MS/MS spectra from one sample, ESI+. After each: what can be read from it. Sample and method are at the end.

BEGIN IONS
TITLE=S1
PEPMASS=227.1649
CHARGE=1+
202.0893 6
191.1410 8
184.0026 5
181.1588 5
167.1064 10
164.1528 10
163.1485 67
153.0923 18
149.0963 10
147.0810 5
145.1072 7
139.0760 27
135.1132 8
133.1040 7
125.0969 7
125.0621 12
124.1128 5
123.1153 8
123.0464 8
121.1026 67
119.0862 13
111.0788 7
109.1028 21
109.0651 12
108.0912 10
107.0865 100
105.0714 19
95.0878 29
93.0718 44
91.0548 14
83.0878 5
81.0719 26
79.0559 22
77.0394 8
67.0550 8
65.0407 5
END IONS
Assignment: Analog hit: gamma-Dodecalactone | CCCCCCCCC1CCC(=O)O1 | [M+H]+ | delta +27.9949 | +CO. So [M+H]+ of C13H22O3. The scaffold is a hypothesis. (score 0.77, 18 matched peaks). It comes off at 3.2 min.
Peaks:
  79.0559: C6H7+
  81.0719: C6H9+
  91.0548: C7H7+
  93.0718: C7H9+
  105.0714: C8H9+
  107.0865: C8H11+
  109.0651: C7H9O+
  109.1028: C8H13+
  121.1026: C9H13+
  125.0969: C8H13O+
  139.0760: C8H11O2+ (loss of C5H12O)
  149.0963: C10H13O+ (loss of C3H10O2)
  153.0923: C9H13O2+ (loss of C4H10O)
  163.1485: C12H19+ (loss of CH2O2 + H2O)
  167.1064: C10H15O2+ (loss of C3H8O)

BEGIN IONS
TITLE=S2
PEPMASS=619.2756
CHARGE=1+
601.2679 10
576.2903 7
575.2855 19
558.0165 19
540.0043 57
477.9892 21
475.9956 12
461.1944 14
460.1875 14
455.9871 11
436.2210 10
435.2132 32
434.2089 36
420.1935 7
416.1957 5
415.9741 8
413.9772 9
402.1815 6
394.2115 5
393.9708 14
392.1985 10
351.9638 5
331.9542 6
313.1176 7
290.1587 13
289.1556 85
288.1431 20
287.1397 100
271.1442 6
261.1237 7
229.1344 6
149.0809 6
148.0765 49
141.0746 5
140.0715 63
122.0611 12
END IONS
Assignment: Ion C33H39N4O8+, likely [M+H]+ of C33H38N4O8; structure open. Class: Tetrapyrroles and derivatives. It comes off at 4.4 min.
Chance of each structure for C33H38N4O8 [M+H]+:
  C=CC1=C(C)C(Cc2[nH]c(C3c4[nH]c(CC5NC(=O)C(C)=C5CCO)c(C)c4C(=O)C3C(=O)O)c(CCC(=O)O)c2C)NC1=O (in silico): 0.20
  other: 0.80
Peaks:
  122.0611: C7H8NO+
  140.0715: C7H10NO2+
  148.0765: C9H10NO+
  229.1344: C14H17N2O+
  261.1237: C14H17N2O3+
  287.1397: C16H19N2O3+
  289.1556: C16H21N2O3+
  392.1985: C23H26N3O3+
  402.1815: C24H24N3O3+
  420.1935: C24H26N3O4+
  434.2089: C25H28N3O4+
  460.1875: C26H26N3O5+
  575.2855: C32H39N4O6+ (loss of CO2)
  601.2679: C33H37N4O7+ (loss of H2O)

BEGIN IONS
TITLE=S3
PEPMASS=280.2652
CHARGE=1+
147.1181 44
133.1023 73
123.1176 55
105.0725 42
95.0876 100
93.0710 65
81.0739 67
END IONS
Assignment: Composition C18H34NO+; not identified further. It comes off at 6.7 min.
Peaks:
  93.0710: C7H9+
  95.0876: C7H11+
  123.1176: C9H15+
  133.1023: C10H13+
  147.1181: C11H15+

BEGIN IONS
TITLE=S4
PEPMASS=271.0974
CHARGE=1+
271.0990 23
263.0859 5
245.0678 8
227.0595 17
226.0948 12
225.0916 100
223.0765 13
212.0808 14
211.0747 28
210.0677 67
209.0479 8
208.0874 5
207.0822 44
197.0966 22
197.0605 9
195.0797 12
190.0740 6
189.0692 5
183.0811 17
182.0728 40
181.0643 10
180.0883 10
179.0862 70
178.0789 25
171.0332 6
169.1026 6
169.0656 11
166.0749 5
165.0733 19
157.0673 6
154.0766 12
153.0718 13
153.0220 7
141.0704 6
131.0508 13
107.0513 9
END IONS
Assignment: Composition C16H15O4+; not identified further. It comes off at 3.6 min.
Peaks:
  107.0513: C7H7O+
  131.0508: C9H7O+
  141.0704: C11H9+
  153.0718: C12H9+
  169.0656: C12H9O+
  169.1026: C13H13+
  179.0862: C14H11+ (loss of C2H4O4)
  181.0643: C13H9O+ (loss of C3H6O3)
  183.0811: C13H11O+ (loss of C3H4O3)
  189.0692: C15H9+ (loss of CH6O4)
  197.0605: C13H9O2+ (loss of C3H6O2)
  197.0966: C14H13O+ (loss of C2H2O3)
  207.0822: C15H11O+ (loss of CH2O2 + H2O)
  211.0747: C14H11O2+ (loss of C2H4O2)
  223.0765: C15H11O2+ (loss of CH4O2)
  225.0916: C15H13O2+ (loss of CH2O2)
  271.0990: C16H15O4+ (precursor)

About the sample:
Source: Ceratotherium simum simum
Mass spectrometer: maXis
Study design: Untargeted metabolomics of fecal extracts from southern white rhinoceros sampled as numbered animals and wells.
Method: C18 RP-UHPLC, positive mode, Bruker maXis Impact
Extract: methanol
Material: feces
Study: SD Zoo - TheWilds - Maxis
Accession: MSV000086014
